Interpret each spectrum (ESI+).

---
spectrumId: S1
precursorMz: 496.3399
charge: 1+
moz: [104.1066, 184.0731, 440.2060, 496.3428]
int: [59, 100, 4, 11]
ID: Level 3: LPC 16:0 | C24H50NO7P | [M+H]+. RT = 41.5 min.
Peak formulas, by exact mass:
104.1066: C5H14NO+
184.0731: C5H15NO4P+
496.3428: precursor

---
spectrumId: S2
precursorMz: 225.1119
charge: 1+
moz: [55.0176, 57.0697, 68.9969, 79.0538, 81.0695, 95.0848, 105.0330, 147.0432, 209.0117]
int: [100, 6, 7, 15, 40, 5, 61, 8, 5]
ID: Ion C12H17O4+, likely [M+H]+ of C12H16O4; structure open. RT = 41.4 min.
Possible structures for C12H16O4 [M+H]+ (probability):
(2-prop-2-enoyloxycyclohexyl) prop-2-enoate, C=CC(=O)OC1CCCCC1OC(=O)C=C: 10%
(4-prop-2-enoyloxycyclohexyl) prop-2-enoate, C=CC(=O)OC1CCC(OC(=O)C=C)CC1: 8%
(3-prop-2-enoyloxycyclohexyl) prop-2-enoate, C=CC(=O)OC1CCCC(OC(=O)C=C)C1: 3%
not listed: 79%
Peak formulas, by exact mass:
55.0176: C3H3O+
57.0697: C4H9+
68.9969: C3HO2+
79.0538: C6H7+
81.0695: C6H9+
95.0848: C7H11+
105.0330: C7H5O+
147.0432: C9H7O2+ (C3H10O2 lost)

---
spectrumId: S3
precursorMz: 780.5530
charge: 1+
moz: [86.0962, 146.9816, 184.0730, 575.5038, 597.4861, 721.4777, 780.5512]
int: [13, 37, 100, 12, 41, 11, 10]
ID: The ion is C42H80NNaO8P+. Likely class: Glycerophospholipids. RT = 41.6 min.
Peak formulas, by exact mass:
86.0962: C5H12N+
146.9816: C2H5NaO4P+
597.4861: C39H65O4+
721.4777: C39H71NaO8P+ (C3H9N lost)
780.5512: precursor

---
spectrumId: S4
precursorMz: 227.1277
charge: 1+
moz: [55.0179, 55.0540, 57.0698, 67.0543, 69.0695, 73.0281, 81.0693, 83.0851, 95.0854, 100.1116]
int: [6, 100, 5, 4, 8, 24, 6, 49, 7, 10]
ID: The ion is C12H19O4+. RT = 41.5 min.
Peak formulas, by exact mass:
55.0179: C3H3O+
55.0540: C4H7+
57.0698: C4H9+
67.0543: C5H7+
69.0695: C5H9+
73.0281: C3H5O2+
81.0693: C6H9+
83.0851: C6H11+
95.0854: C7H11+

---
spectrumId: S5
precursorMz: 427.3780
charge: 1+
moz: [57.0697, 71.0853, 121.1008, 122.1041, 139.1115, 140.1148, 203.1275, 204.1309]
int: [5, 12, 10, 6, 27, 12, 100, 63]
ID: Ion C26H51O4+, likely [M+H]+ of C26H50O4; structure open. Likely class: Fatty Acyls. RT = 41.3 min.
Possible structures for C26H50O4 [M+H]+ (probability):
bis (2ethylhexyl) sebacate, CCCCC(CC)COC(=O)CCCCCCCCC(=O)OCC(CC)CCCC: 30%
Dioctyl sebacate, CCCCCCCCOC(=O)CCCCCCCCC(=O)OCCCCCCCC: 18%
bis(6-methylheptyl) decanedioate, CC(C)CCCCCOC(=O)CCCCCCCCC(=O)OCCCCCC(C)C: 5%
bis(2-ethylhexyl) 2-ethyloctanedioate, CCCCC(CC)COC(=O)CCCCCC(CC)C(=O)OCC(CC)CCCC: 4%
not listed: 43%
Peak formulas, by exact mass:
57.0697: C4H9+
71.0853: C5H11+
121.1008: C9H13+
139.1115: C9H15O+
203.1275: C10H19O4+

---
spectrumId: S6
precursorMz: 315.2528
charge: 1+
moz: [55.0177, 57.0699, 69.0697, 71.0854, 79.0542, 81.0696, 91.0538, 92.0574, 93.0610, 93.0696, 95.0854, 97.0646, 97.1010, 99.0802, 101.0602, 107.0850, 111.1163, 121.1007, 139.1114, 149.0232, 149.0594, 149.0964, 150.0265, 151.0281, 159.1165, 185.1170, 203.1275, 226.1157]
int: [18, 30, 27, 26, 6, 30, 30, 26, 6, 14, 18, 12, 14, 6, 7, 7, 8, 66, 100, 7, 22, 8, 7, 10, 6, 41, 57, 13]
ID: Formula C18H34O4, ion [M+H]+. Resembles Dibutyl sebacate (CCCCOC(=O)CCCCCCCCC(=O)OCCCC) but not peak for peak; possibly an isomer. Compound class: Fatty Acyls. RT = 41.5 min.
Peak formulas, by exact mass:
55.0177: C3H3O+
57.0699: C4H9+
69.0697: C5H9+
79.0542: C6H7+
81.0696: C6H9+
91.0538: C7H7+
93.0696: C7H9+
95.0854: C7H11+
97.0646: C6H9O+
97.1010: C7H13+
99.0802: C6H11O+
101.0602: C5H9O2+
107.0850: C8H11+
111.1163: C8H15+
121.1007: C9H13+
139.1114: C9H15O+
149.0964: C10H13O+
185.1170: C10H17O3+
203.1275: C10H19O4+

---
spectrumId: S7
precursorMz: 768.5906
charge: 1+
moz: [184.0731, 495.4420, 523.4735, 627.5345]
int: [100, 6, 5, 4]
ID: [M+H]+ of PC O-36:4, C44H82NO7P (rule-based lipid annotation). RT = 41.5 min.
Peak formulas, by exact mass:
184.0731: C5H15NO4P+
627.5345: C41H71O4+

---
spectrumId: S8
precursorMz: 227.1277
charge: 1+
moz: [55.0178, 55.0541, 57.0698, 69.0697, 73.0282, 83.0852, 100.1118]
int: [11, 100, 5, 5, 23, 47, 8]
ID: Ion C12H19O4+, likely [M+H]+ of C12H18O4; structure open. RT = 41.7 min.
Possible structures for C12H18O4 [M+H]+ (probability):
1,6-Bis(acryloyloxy)hexane, C=CC(=O)OCCCCCCOC(=O)C=C: 49%
(3-methyl-5-prop-2-enoyloxypentyl) prop-2-enoate, C=CC(=O)OCCC(C)CCOC(=O)C=C: 7%
2-prop-2-enoyloxyhexyl prop-2-enoate, C=CC(=O)OCC(CCCC)OC(=O)C=C: 4%
5-prop-2-enoyloxyhexyl prop-2-enoate, C=CC(=O)OCCCCC(C)OC(=O)C=C: 4%
not listed: 36%
Peak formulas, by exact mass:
55.0178: C3H3O+
55.0541: C4H7+
57.0698: C4H9+
69.0697: C5H9+
73.0282: C3H5O2+
83.0852: C6H11+

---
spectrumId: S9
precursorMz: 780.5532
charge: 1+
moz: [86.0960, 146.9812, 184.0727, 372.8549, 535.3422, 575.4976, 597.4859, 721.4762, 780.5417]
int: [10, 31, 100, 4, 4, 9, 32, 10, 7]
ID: The ion is C42H80NNaO8P+. Likely class: Glycerophospholipids. RT = 41.4 min.
Peak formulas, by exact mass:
86.0960: C5H12N+
146.9812: C2H5NaO4P+
575.4976: C35H68NaO4+
721.4762: C39H71NaO8P+ (C3H9N lost)
780.5417: precursor

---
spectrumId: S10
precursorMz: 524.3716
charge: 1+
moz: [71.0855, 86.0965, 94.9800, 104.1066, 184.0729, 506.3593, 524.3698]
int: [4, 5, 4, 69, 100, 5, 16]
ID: Level 3: LPC 18:0 | C26H54NO7P | [M+H]+. RT = 41.6 min.
Peak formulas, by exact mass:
71.0855: C5H11+
86.0965: C5H12N+
104.1066: C5H14NO+
184.0729: C5H15NO4P+
506.3593: C26H53NO6P+ (H2O lost)
524.3698: precursor

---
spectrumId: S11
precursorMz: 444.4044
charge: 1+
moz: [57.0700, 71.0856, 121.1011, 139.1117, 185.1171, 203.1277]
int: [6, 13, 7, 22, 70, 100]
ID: The ion is C26H54NO4+. Likely class: Fatty Acyls. RT = 41.4 min.
Peak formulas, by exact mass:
57.0700: C4H9+
71.0856: C5H11+
121.1011: C9H13+
139.1117: C9H15O+
185.1171: C10H17O3+
203.1277: C10H19O4+

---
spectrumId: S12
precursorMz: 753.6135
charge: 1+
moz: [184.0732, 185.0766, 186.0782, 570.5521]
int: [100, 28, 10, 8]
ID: Unknown. RT = 41.4 min

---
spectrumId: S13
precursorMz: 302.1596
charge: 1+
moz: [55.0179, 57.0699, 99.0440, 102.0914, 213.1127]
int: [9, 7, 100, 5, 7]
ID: Ion C14H24NO6+, likely [M+NH4]+ of C14H20O6; structure open. RT = 41.6 min.
Peak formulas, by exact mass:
55.0179: C3H3O+
57.0699: C4H9+
99.0440: C5H7O2+

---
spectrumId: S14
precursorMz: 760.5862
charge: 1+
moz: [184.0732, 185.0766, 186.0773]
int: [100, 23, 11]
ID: Lipid: PC 34:1 (C42H82NO8P, [M+H]+). RT = 41.4 min.
Peak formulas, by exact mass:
184.0732: C5H15NO4P+

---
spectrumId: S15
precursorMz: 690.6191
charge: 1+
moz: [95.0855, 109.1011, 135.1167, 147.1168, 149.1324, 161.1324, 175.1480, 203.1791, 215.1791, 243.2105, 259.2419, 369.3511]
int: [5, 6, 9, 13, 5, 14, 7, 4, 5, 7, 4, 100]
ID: CE 20:4, C47H76O2, [M+NH4]+; cholesteryl ester by its class-specific fragments. Double-bond position and branching are not determined. RT = 41.5 min.
Peak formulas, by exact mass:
95.0855: C7H11+
109.1011: C8H13+
135.1167: C10H15+
147.1168: C11H15+
149.1324: C11H17+
161.1324: C12H17+
175.1480: C13H19+
203.1791: C15H23+
215.1791: C16H23+
243.2105: C18H27+
259.2419: C19H31+
369.3511: C27H45+

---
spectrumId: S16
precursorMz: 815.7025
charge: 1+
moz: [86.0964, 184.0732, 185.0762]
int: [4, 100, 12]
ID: Lipid: SM 42:1;O2 (C47H95N2O6P, [M+H]+). RT = 41.6 min.
Peak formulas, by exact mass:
86.0964: C5H12N+
184.0732: C5H15NO4P+

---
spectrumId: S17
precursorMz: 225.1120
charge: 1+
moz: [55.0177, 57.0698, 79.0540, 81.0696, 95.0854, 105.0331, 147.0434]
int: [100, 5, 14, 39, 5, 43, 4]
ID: The ion is C12H17O4+. RT = 41.6 min.
Peak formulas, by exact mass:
55.0177: C3H3O+
57.0698: C4H9+
79.0540: C6H7+
81.0696: C6H9+
95.0854: C7H11+
105.0331: C7H5O+
147.0434: C9H7O2+ (C3H10O2 lost)

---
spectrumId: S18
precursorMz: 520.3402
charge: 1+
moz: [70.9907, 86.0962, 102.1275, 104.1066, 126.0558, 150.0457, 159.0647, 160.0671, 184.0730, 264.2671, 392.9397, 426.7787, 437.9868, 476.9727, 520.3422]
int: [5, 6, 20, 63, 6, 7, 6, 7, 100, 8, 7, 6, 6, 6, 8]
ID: lysophosphatidylcholine; LPC 18:2; C26H50NO7P; [M+H]+. RT = 41.6 min.
Peak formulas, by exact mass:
86.0962: C5H12N+
102.1275: C6H16N+
104.1066: C5H14NO+
159.0647: C7H11O4+
184.0730: C5H15NO4P+
264.2671: C18H34N+
520.3422: precursor

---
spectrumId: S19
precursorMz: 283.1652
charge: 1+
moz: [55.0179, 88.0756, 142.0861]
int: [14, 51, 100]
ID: Best ion formula, uncertain: C14H23N2O4+. RT = 41.5 min.
Peak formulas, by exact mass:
55.0179: C3H3O+
88.0756: C4H10NO+
142.0861: C7H12NO2+

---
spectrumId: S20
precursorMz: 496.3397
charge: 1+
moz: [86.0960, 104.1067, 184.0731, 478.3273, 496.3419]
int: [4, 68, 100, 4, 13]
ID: [M+H]+ of LPC 16:0, C24H50NO7P (rule-based lipid annotation). RT = 41.3 min.
Peak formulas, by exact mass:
86.0960: C5H12N+
104.1067: C5H14NO+
184.0731: C5H15NO4P+
478.3273: C24H49NO6P+ (H2O lost)
496.3419: precursor

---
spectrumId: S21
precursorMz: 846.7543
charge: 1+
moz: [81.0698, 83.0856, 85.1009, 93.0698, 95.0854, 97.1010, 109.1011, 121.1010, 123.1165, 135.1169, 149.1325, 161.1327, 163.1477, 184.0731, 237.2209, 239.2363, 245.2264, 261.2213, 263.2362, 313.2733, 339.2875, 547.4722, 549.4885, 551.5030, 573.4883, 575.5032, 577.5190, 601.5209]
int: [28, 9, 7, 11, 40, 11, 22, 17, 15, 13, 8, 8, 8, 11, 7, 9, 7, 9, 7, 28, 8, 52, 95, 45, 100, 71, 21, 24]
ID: triacylglycerol; TG 50:3; C53H96O6; [M+NH4]+. RT = 41.4 min.
Peak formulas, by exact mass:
81.0698: C6H9+
83.0856: C6H11+
85.1009: C6H13+
93.0698: C7H9+
95.0854: C7H11+
97.1010: C7H13+
109.1011: C8H13+
121.1010: C9H13+
123.1165: C9H15+
135.1169: C10H15+
149.1325: C11H17+
161.1327: C12H17+
163.1477: C12H19+
237.2209: C16H29O+
239.2363: C16H31O+
245.2264: C18H29+
261.2213: C18H29O+
263.2362: C18H31O+
313.2733: C19H37O3+
339.2875: C21H39O3+
547.4722: C35H63O4+
551.5030: C35H67O4+
575.5032: C37H67O4+
577.5190: C37H69O4+

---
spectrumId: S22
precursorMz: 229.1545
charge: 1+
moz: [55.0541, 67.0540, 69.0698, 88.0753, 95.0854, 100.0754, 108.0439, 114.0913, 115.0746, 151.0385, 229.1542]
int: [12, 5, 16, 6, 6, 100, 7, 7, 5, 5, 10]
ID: Best ion formula, uncertain: C11H21N2O3+. RT = 41.6 min.
Peak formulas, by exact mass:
55.0541: C4H7+
67.0540: C5H7+
69.0698: C5H9+
88.0753: C4H10NO+
95.0854: C7H11+
100.0754: C5H10NO+
108.0439: C6H6NO+
114.0913: C6H12NO+
115.0746: C6H11O2+
229.1542: precursor

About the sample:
Source: Homo sapiens
Instrument: Orbitrap Eclipse
Study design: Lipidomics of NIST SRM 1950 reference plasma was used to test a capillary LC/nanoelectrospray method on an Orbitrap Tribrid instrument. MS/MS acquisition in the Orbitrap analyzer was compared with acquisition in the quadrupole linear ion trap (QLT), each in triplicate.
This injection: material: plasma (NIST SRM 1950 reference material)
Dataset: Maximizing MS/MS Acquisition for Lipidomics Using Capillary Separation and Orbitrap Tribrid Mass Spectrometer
Tags: lipidomics, nanoLC, tribrid instrument
